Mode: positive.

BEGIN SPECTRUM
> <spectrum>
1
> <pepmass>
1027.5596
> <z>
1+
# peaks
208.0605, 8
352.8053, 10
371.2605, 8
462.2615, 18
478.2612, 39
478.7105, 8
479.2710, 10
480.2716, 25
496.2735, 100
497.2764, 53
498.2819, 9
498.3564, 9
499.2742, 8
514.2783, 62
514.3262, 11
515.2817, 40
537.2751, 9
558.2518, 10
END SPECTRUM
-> Composition C52H87N2O14S2+; not identified further. tR 4.5 min.
Peak assignments: 208.0605 C10H10NO4+; 371.2605 C21H39O3S+; 498.3564 C31H48NO4+

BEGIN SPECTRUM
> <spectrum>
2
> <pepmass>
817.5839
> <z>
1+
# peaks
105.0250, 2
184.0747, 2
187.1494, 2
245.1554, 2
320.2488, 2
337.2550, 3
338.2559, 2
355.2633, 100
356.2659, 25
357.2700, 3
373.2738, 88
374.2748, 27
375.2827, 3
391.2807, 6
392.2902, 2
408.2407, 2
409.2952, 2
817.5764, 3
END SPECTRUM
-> Composition C48H81O10+; not identified further. tR 5.5 min.
Peak assignments: 355.2633 C24H35O2+; 373.2738 C24H37O3+; 817.5764 precursor
Candidates for C24H40O5 [2M+H]+, with the chance of each: cholic acid, CC(CCC(=O)O)C1CCC2C3C(O)CC4CC(O)CCC4(C)C3CC(O)C12C, p=0.30; none of these, p=0.70

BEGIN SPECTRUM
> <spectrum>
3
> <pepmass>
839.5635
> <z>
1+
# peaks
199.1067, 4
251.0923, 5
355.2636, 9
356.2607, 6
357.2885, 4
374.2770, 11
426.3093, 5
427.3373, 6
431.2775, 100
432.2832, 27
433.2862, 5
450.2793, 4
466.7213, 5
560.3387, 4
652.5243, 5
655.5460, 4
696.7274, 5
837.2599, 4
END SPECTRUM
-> Composition C48H80NaO10+; not identified further. Likely class: Steroids and steroid derivatives. tR 5.6 min.
Peak assignments: 251.0923 C13H15O5+; 355.2636 C24H35O2+

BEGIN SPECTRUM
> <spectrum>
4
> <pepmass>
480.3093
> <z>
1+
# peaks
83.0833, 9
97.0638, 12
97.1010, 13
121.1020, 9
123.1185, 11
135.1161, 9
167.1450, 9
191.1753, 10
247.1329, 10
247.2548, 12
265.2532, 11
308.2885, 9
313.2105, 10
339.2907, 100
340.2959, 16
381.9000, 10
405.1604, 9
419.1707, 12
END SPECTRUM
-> Level 3: LPE 18:1 | C23H46NO7P | [M+H]+. tR 6.8 min.
Peak assignments: 97.1010 C7H13+; 121.1020 C9H13+; 135.1161 C10H15+; 247.1329 C15H19O3+; 265.2532 C18H33O+; 339.2907 C21H39O3+ loss of C2H8NO4P

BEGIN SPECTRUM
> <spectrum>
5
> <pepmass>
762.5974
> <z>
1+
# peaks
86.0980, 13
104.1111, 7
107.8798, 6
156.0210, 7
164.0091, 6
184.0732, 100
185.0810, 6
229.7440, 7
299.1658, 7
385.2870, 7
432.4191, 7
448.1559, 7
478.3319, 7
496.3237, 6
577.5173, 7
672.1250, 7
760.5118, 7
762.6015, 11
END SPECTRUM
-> Lipid: PC 34:0 (C42H84NO8P, [M+H]+). tR 6.9 min.
Peak assignments: 185.0810 C9H13O4+; 299.1658 C19H23O3+; 432.4191 C29H54NO+; 478.3319 C24H49NO6P+; 577.5173 C37H69O4+ loss of C5H16NO4P; 762.6015 precursor

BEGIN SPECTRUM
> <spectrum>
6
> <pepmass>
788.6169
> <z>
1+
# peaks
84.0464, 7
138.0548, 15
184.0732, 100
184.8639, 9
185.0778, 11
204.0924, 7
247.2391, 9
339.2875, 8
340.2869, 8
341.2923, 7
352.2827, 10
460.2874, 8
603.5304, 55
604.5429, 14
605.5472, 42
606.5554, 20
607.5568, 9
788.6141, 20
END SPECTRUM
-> phosphatidylcholine; PC 36:1; C44H86NO8P; [M+H]+. tR 6.9 min.
Peak assignments: 138.0548 C7H8NO2+; 339.2875 C21H39O3+; 352.2827 C21H38NO3+; 605.5472 C39H73O4+ loss of C5H14NO4P; 606.5554 C35H77NO4P+ loss of C9H10O4; 788.6141 precursor

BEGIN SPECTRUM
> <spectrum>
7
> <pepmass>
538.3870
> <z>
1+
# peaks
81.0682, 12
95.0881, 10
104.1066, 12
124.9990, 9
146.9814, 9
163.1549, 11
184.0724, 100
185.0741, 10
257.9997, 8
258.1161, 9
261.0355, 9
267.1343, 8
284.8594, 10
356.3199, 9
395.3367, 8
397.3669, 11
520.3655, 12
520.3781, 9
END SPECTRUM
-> Composition C27H57NO7P+; not identified further. tR 7.8 min.
Peak assignments: 104.1066 C5H14NO+; 124.9990 C2H6O4P+; 267.1343 C11H24O5P+; 397.3669 C25H49O3+ loss of C2H8NO4P; 520.3781 C27H55NO6P+ loss of H2O

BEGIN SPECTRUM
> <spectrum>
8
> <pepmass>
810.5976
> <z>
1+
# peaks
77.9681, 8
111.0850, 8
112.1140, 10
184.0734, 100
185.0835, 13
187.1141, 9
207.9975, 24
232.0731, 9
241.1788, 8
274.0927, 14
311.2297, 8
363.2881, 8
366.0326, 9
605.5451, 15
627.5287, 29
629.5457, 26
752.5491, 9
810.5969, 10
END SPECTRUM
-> Fragments are those of a phosphatidylcholine. Mass fits PC 38:4, C46H84NO8P, as [M+H]+. tR 8.2 min.
Peak assignments: 185.0835 C12H11NO+•; 232.0731 C9H15NO4P+; 241.1788 C14H25O3+; 363.2881 C23H39O3+; 810.5969 precursor

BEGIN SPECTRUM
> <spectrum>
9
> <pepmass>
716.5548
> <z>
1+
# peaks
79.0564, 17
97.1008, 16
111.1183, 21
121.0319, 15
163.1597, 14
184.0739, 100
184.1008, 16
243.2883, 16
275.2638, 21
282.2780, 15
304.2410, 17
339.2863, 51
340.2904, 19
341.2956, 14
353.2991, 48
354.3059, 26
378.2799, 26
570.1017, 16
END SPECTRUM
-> Level 3: PC O-32:2 | C40H78NO7P | [M+H]+. tR 8.7 min.
Peak assignments: 97.1008 C7H13+; 282.2780 C18H36NO+; 378.2799 C26H36NO+

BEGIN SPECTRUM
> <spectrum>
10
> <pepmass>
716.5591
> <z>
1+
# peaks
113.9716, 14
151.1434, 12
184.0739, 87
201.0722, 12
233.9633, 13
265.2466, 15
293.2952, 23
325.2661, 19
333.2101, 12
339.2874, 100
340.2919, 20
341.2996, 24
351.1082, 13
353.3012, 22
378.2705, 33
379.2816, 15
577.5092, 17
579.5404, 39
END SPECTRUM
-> ether phosphatidylcholine; PC O-32:2; C40H78NO7P; [M+H]+. tR 9.2 min.
Peak assignments: 339.2874 C21H39O3+

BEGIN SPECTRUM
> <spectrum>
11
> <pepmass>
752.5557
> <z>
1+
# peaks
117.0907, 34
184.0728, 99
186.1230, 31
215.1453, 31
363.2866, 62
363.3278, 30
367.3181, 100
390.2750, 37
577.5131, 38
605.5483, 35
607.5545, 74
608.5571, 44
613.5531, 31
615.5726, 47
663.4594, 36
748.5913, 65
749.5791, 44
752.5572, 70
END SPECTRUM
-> Level 4: C43H79NO7P+. tR 9.7 min.
Peak assignments: 117.0907 C6H13O2+; 363.3278 C24H43O2+; 390.2750 C20H41NO4P+; 605.5483 C39H73O4+ loss of C4H6NO3P; 613.5531 C41H73O3+ loss of C2H6NO4P; 615.5726 C41H75O3+ loss of C2H4NO4P; 663.4594 C38H66NO6P+•; 752.5572 precursor

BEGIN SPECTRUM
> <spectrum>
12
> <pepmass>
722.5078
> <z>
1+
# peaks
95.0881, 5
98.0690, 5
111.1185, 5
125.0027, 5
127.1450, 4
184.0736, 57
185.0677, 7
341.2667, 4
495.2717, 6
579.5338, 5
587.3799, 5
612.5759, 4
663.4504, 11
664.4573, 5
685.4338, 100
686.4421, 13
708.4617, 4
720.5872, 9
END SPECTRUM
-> Level 4: C41H73NO7P+. tR 10.0 min.
Peak assignments: 341.2667 C20H37O4+; 579.5338 C37H71O4+ loss of C4H2NO3P

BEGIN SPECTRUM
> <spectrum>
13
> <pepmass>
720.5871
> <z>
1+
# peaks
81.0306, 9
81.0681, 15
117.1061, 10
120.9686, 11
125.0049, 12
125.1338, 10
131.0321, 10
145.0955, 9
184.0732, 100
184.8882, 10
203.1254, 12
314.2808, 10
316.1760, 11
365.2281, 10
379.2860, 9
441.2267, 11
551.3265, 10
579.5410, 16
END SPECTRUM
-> ether phosphatidylcholine; PC O-32:0; C40H82NO7P; [M+H]+. tR 10.3 min.
Peak assignments: 120.9686 C2H2O4P+; 379.2860 C23H39O4+

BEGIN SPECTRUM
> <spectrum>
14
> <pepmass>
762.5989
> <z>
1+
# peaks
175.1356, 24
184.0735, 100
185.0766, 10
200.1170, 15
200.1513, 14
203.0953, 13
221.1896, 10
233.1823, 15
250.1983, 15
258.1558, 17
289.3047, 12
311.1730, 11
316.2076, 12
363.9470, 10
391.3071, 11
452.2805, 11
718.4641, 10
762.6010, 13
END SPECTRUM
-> [M+H]+ of PC 34:0, C42H84NO8P (rule-based lipid annotation). tR 11.7 min.
Peak assignments: 175.1356 C12H17N+•; 203.0953 C12H13NO2+•; 221.1896 C15H25O+; 311.1730 C16H25NO5+•; 316.2076 C23H26N+; 762.6010 precursor

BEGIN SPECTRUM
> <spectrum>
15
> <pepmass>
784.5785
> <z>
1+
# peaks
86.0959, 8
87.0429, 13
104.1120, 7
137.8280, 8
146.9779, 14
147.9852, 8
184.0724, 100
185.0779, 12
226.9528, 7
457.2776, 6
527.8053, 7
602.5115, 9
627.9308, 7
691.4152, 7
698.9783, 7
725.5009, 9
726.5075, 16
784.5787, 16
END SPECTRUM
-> Composition C42H84NNaO8P+; not identified further. This ion alone may not settle the call. tR 13.1 min.
Peak assignments: 86.0959 C5H12N+; 602.5115 C36H69NNaO4+ loss of C6H15O4P; 726.5075 C38H74NNaO8P+ loss of C4H10; 784.5787 precursor

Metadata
Organism: Mus musculus
MS platform: maXis
Sample: health: healthy; sex: female; method: extraction methanol-water (1:1); C18 positive ESI; genotype: specific pathogen free; extract: methanol-water (1:1)
Dataset: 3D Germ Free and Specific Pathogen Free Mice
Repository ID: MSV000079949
